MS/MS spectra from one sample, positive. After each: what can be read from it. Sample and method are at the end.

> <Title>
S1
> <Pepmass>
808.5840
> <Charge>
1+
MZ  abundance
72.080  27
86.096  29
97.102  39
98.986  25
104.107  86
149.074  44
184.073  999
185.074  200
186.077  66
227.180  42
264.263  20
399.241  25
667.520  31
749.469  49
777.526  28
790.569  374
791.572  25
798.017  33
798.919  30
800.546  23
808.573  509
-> Fragments are those of a phosphatidylcholine. Mass fits PC 38:5, C46H82NO8P, as [M+H]+.
Fragment ions: m/z 790.569 C46H81NO7P+ (H2O lost) | m/z 227.180 C17H23+ | m/z 184.073 C5H15NO4P+ | m/z 104.107 C5H14NO+

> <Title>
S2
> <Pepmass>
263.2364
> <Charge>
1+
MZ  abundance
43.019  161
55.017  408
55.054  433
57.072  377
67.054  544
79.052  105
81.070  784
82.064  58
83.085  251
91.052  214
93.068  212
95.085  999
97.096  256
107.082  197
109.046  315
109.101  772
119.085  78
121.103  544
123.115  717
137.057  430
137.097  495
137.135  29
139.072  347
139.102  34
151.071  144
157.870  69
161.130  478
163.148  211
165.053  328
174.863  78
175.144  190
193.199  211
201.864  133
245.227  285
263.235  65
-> Composition C18H31O+; not identified further.
Fragment ions: m/z 263.235 C18H31O+ precursor | m/z 245.227 C18H29+ (H2O lost) | m/z 163.148 C12H19+ | m/z 137.097 C9H13O+ | m/z 123.115 C9H15+ | m/z 119.085 C9H11+ | m/z 109.101 C8H13+ | m/z 95.085 C7H11+ | m/z 83.085 C6H11+ | m/z 81.070 C6H9+ | m/z 67.054 C5H7+ | m/z 55.054 C4H7+ | m/z 55.017 C3H3O+

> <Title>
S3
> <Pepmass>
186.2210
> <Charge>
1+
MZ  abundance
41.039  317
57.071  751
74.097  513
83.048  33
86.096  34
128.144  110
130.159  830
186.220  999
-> Level 2: Tributylamine | C12H27N | [M+H]+ | CCCCN(CCCC)CCCC.
Fragment ions: m/z 186.220 C12H28N+ precursor | m/z 130.159 C8H20N+ (*N(CCCC)CCCC) | m/z 128.144 C8H18N+ (*N(CCCC)CCCC) | m/z 86.096 C5H12N+ | m/z 74.097 C4H12N+ | m/z 57.071 C4H9+ (*CCCC)

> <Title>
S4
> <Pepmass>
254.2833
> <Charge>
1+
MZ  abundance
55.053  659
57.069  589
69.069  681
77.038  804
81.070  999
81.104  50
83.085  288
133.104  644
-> Composition C17H36N+; not identified further.
Fragment ions: m/z 83.085 C6H11+ | m/z 81.070 C6H9+ | m/z 69.069 C5H9+ | m/z 57.069 C4H9+ | m/z 55.053 C4H7+

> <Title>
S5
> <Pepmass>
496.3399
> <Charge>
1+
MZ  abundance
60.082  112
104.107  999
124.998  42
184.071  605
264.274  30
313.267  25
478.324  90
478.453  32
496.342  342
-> lysophosphatidylcholine; LPC 16:0; C24H50NO7P; [M+H]+.
Fragment ions: m/z 496.342 C24H51NO7P+ precursor | m/z 124.998 C2H6O4P+ | m/z 104.107 C5H14NO+ | m/z 60.082 C3H10N+

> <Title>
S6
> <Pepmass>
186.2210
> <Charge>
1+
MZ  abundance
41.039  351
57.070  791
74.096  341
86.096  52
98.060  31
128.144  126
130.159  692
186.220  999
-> [M+H]+ of Tributylamine (C12H27N); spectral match. CCCCN(CCCC)CCCC.
Fragment ions: m/z 186.220 C12H28N+ precursor | m/z 130.159 C8H20N+ (*N(CCCC)CCCC) | m/z 128.144 C8H18N+ (*N(CCCC)CCCC) | m/z 86.096 C5H12N+ | m/z 74.096 C4H12N+ | m/z 57.070 C4H9+ (*CCCC)

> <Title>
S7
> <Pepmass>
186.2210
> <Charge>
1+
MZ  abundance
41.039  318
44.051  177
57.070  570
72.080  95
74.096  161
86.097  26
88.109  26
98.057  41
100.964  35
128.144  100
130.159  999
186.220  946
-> Neutral formula C12H27N ([M+H]+); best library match Tributylamine, SMILES C(CC)CN(CCCC)CCCC.
Fragment ions: m/z 186.220 C12H28N+ precursor | m/z 130.159 C8H20N+ (*N(CCCC)CCCC) | m/z 128.144 C8H18N+ (*N(CCCC)CCCC) | m/z 86.097 C5H12N+ | m/z 74.096 C4H12N+ | m/z 72.080 C4H10N+ | m/z 57.070 C4H9+ (*CCCC)

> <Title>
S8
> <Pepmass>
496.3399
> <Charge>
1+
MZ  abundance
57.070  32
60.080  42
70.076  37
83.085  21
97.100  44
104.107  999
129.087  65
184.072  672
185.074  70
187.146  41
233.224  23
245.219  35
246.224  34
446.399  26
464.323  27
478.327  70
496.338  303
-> Level 3: LPC 16:0 | C24H50NO7P | [M+H]+.
Fragment ions: m/z 496.338 C24H51NO7P+ precursor | m/z 478.327 C24H49NO6P+ (H2O lost) | m/z 184.072 C5H15NO4P+ | m/z 104.107 C5H14NO+ | m/z 97.100 C7H13+ | m/z 60.080 C3H10N+

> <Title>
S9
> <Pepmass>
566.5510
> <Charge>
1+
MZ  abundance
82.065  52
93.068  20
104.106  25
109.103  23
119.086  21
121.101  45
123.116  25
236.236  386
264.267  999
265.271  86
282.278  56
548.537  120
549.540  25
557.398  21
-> Lipid: Cer 36:1;O2 (C36H71NO3, [M+H]+).
Fragment ions: m/z 548.537 C36H70NO2+ (H2O lost) | m/z 282.278 C18H36NO+ | m/z 264.267 C18H34N+ | m/z 236.236 C16H30N+ | m/z 121.101 C9H13+ | m/z 82.065 C5H8N+

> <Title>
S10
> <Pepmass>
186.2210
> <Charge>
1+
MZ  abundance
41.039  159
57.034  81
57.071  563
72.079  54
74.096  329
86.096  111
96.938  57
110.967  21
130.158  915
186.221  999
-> Composition C12H28N+; not identified further. Class: Organonitrogen compounds.
Fragment ions: m/z 186.221 C12H28N+ precursor | m/z 130.158 C8H20N+ (C4H8 lost) | m/z 86.096 C5H12N+ | m/z 74.096 C4H12N+ | m/z 57.071 C4H9+ | m/z 41.039 C3H5+

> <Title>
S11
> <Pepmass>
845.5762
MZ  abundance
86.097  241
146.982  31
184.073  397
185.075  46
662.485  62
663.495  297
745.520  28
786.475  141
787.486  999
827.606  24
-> Not annotated.

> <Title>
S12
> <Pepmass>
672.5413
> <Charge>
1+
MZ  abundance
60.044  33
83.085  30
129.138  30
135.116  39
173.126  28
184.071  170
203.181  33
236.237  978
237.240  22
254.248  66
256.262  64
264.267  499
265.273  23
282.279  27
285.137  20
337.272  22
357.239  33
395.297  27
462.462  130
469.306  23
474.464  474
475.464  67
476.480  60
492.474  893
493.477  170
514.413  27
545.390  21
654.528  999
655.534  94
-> Lipid: HexCer 32:1;O2 (C38H73NO8, [M+H]+).
Fragment ions: m/z 654.528 C38H72NO7+ (H2O lost) | m/z 492.474 C32H62NO2+ | m/z 476.480 C32H62NO+ | m/z 474.464 C32H60NO+ | m/z 264.267 C18H34N+ | m/z 256.262 C16H34NO+ | m/z 254.248 C16H32NO+ | m/z 236.237 C16H30N+

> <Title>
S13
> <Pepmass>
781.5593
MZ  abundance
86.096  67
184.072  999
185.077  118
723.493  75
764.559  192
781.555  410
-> Unassigned.

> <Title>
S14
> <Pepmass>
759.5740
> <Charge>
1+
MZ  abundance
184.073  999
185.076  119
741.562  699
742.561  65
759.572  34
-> Unknown.

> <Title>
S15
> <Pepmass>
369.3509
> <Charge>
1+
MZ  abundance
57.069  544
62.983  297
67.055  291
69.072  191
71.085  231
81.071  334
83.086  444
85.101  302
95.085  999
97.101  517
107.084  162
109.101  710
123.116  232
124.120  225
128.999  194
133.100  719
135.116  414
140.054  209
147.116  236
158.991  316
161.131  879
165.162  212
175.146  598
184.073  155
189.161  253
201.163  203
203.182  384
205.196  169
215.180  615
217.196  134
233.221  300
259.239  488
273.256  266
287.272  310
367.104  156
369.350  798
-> Composition C27H45+; not identified further.
Fragment ions: m/z 369.350 C27H45+ precursor | m/z 287.272 C21H35+ (C6H10 lost) | m/z 273.256 C20H33+ (C7H12 lost) | m/z 217.196 C16H25+ | m/z 215.180 C16H23+ | m/z 205.196 C15H25+ | m/z 201.163 C15H21+ | m/z 161.131 C12H17+ | m/z 147.116 C11H15+ | m/z 135.116 C10H15+ | m/z 133.100 C10H13+ | m/z 123.116 C9H15+ | m/z 109.101 C8H13+ | m/z 97.101 C7H13+ | m/z 95.085 C7H11+ | m/z 85.101 C6H13+ | m/z 83.086 C6H11+ | m/z 81.071 C6H9+ | m/z 71.085 C5H11+ | m/z 67.055 C5H7+ | m/z 57.069 C4H9+

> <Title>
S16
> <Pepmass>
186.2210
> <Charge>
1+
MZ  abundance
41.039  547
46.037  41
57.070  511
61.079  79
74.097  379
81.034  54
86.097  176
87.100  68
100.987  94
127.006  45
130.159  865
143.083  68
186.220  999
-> Composition C12H28N+; not identified further. Class: Organonitrogen compounds.
Fragment ions: m/z 186.220 C12H28N+ precursor | m/z 130.159 C8H20N+ (C4H8 lost) | m/z 86.097 C5H12N+ | m/z 74.097 C4H12N+ | m/z 57.070 C4H9+ | m/z 41.039 C3H5+

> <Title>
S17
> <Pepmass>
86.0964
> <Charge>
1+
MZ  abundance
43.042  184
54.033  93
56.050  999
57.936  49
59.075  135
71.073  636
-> Composition C5H12N+; not identified further.
Fragment ions: m/z 56.050 C3H6N+ (C2H6 lost)

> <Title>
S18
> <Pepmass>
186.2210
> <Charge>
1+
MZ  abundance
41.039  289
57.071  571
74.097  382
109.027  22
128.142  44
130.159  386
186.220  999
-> Composition C12H28N+; not identified further. Class: Organonitrogen compounds.
Fragment ions: m/z 186.220 C12H28N+ precursor | m/z 130.159 C8H20N+ (C4H8 lost) | m/z 74.097 C4H12N+ | m/z 57.071 C4H9+ | m/z 41.039 C3H5+

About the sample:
Species: Homo sapiens
MS platform: 6545 Q-TOF LC/MS
Data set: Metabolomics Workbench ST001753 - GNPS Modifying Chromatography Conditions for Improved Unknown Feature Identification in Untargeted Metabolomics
